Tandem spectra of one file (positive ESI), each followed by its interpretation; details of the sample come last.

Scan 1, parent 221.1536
'81.070','490'(C6H9+)  '93.070','363'(C7H9+)  '95.085','605'(C7H11+)  '105.070','437'(C8H9+)  '119.085','691'(C9H11+)  '123.080','475'(C8H11O+)  '133.101','520'(C10H13+)  '137.096','367'(C9H13O+)  '147.117','306'(C11H15+)  '175.148','964'(C13H19+)  '185.132','488'(C14H17+)  '193.159','449'(C13H21O+)  '203.143','529'(C14H19O+)  '221.154','999'(C14H21O2+ precursor)
Interpretation: The ion is C14H21O2+. Estimated probability 1.00. Eluted at 9.4 min.

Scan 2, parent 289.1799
'81.070','100'(C6H9+)  '95.085','96'(C7H11+)  '105.070','96'(C8H9+)  '119.085','142'(C9H11+)  '133.101','107'(C10H13+)  '145.101','97'(C11H13+)  '159.080','100'(C11H11O+)  '159.117','96'(C12H15+)  '173.096','106'(C12H13O+)  '222.157','140'  '229.122','185'(C15H17O2+)  '229.158','106'(C16H21O+)  '271.169','134'(C18H23O2+)  '289.180','999'(C18H25O3+ precursor)
Interpretation: The ion is C18H25O3+. Estimated probability 1.00. Eluted at 9.4 min.

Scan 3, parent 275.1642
'67.054','113'(C5H7+)  '81.070','174'(C6H9+)  '119.085','101'(C9H11+)  '123.117','117'(C9H15+)  '125.059','268'(C7H9O2+)  '133.101','123'(C10H13+)  '145.101','105'(C11H13+)  '149.060','773'(C9H9O2+)  '187.112','109'(C13H15O+)  '215.106','126'(C14H15O2+)  '215.143','119'(C15H19O+)  '229.159','115'(C16H21O+)  '247.169','174'(C16H23O2+)  '275.164','999'(C17H23O3+ precursor)
Interpretation: The ion is C17H23O3+. Estimated probability 1.00. Eluted at 9.4 min.

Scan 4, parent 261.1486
'95.085','227'(C7H11+)  '105.070','260'(C8H9+)  '119.085','315'(C9H11+)  '131.085','333'(C10H11+)  '145.101','386'(C11H13+)  '159.117','456'(C12H15+)  '173.096','285'(C12H13O+)  '173.132','315'(C13H17+)  '187.112','334'(C13H15O+)  '187.148','284'(C14H19+)  '201.091','264'(C13H13O2+)  '201.127','593'(C14H17O+)  '229.122','299'(C15H17O2+)  '261.148','999'(C16H21O3+ precursor)
Interpretation: The ion is C16H21O3+. Estimated probability 1.00. Eluted at 9.4 min.

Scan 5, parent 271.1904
'81.070','250'(C6H9+)  '95.085','238'(C7H11+)  '119.085','354'(C9H11+)  '133.101','227'(C10H13+)  '175.148','441'(C13H19+)  '183.117','230'(C14H15+)  '193.159','599'(C13H21O+)  '197.096','195'  '197.132','249'  '203.143','272'(C14H19O+)  '211.112','332'  '211.148','287'  '221.153','999'(C14H21O2+)  '253.180','226'(C15H25O3+)
Interpretation: C15H27O4+; most likely C15H26O4 as [M+H]+. No structure assigned. Estimated probability 0.86. Eluted at 9.4 min.

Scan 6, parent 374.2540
'95.085','100'(C7H11+)  '137.096','151'(C9H13O+)  '213.094','115'  '247.169','196'(C16H23O2+)  '265.180','186'(C16H25O3+)  '275.164','999'(C17H23O3+)  '279.195','108'(C17H27O3+)  '289.180','111'(C18H25O3+)  '289.216','104'  '290.142','246'  '293.175','373'(C17H25O4+)  '307.190','624'(C18H27O4+)  '314.179','110'  '325.201','164'(C18H29O5+)
Interpretation: C19H36NO6+; most likely C19H32O6 as [M+NH4]+. No structure assigned. Estimated probability 0.99. Eluted at 9.4 min.

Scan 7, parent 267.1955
'67.054','459'(C5H7+)  '81.070','729'(C6H9+)  '93.070','441'(C7H9+)  '95.085','672'(C7H11+)  '107.085','493'(C8H11+)  '109.101','999'(C8H13+)  '119.085','587'(C9H11+)  '133.101','581'(C10H13+)  '137.096','418'(C9H13O+)  '207.117','497'  '207.138','421'(C13H19O2+)  '235.133','426'  '235.169','857'(C15H23O2+)  '267.195','897'(C16H27O3+ precursor)
Interpretation: The ion is C16H27O3+. Estimated probability 0.97. Eluted at 9.4 min.

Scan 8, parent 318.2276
'95.085','44'(C7H11+)  '107.085','44'(C8H11+)  '113.059','44'(C6H9O2+)  '125.060','42'(C7H9O2+)  '149.132','42'(C11H17+)  '167.143','343'(C11H19O+)  '191.143','37'  '201.127','60'(C14H17O+)  '209.153','82'(C13H21O2+)  '219.138','77'(C14H19O2+)  '237.148','221'(C14H21O3+)  '241.180','48'(C14H25O3+)  '255.159','999'(C14H23O4+)  '269.175','168'(C15H25O4+)
Interpretation: C16H32NO5+; most likely C16H28O5 as [M+NH4]+. No structure assigned. Estimated probability 0.97. Eluted at 9.4 min.
Candidates for C16H28O5 [M+NH4]+, with the chance of each: 0.33 dimethyl 3-oxotetradecanedioate, COC(=O)CCCCCCCCCCC(=O)CC(=O)OC | 0.67 none of these

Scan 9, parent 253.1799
'79.054','67'(C6H7+)  '81.070','89'(C6H9+)  '83.049','178'(C5H7O+)  '93.070','108'(C7H9+)  '95.085','150'(C7H11+)  '97.065','136'(C6H9O+)  '107.085','132'(C8H11+)  '113.059','84'(C6H9O2+)  '125.060','124'(C7H9O2+)  '149.132','167'(C11H17+)  '167.143','999'(C11H19O+)  '181.158','78'(C12H21O+)  '209.153','74'(C13H21O2+)  '237.148','200'(C14H21O3+)
Interpretation: The ion is C15H25O3+. Estimated probability 0.99. Eluted at 9.4 min.

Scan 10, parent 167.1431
'55.018','367'(C3H3O+)  '55.054','260'(C4H7+)  '67.054','105'(C5H7+)  '69.070','101'(C5H9+)  '79.054','200'(C6H7+)  '81.070','119'(C6H9+)  '83.049','999'(C5H7O+)  '93.070','192'(C7H9+)  '95.085','95'(C7H11+)  '97.065','410'(C6H9O+)  '107.049','91'  '107.085','233'(C8H11+)  '121.101','105'(C9H13+)  '167.143','497'(C11H19O+ precursor)
Interpretation: The ion is C11H19O+. Estimated probability 1.00. Eluted at 9.5 min.

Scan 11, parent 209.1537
'55.054','279'(C4H7+)  '67.054','278'(C5H7+)  '69.070','288'(C5H9+)  '79.054','293'(C6H7+)  '81.070','360'(C6H9+)  '93.070','518'(C7H9+)  '95.085','439'(C7H11+)  '97.064','504'(C6H9O+)  '107.085','470'(C8H11+)  '121.101','317'(C9H13+)  '125.059','690'(C7H9O2+)  '149.096','411'(C10H13O+)  '149.132','373'(C11H17+)  '209.153','999'(C13H21O2+ precursor)
Interpretation: The ion is C13H21O2+. Estimated probability 1.00. Eluted at 9.5 min.

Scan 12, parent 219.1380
'91.054','163'(C7H7+)  '93.070','172'(C7H9+)  '105.070','195'(C8H9+)  '107.085','154'(C8H11+)  '117.070','166'(C9H9+)  '119.085','175'(C9H11+)  '131.085','338'(C10H11+)  '145.101','388'(C11H13+)  '159.080','237'(C11H11O+)  '159.117','543'(C12H15+)  '173.132','247'(C13H17+)  '191.143','158'(C13H19O+)  '201.127','225'(C14H17O+)  '219.138','999'(C14H19O2+ precursor)
Interpretation: The ion is C14H19O2+. Estimated probability 1.00. Eluted at 9.5 min.

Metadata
Instrument: Orbitrap Fusion Lumos
Run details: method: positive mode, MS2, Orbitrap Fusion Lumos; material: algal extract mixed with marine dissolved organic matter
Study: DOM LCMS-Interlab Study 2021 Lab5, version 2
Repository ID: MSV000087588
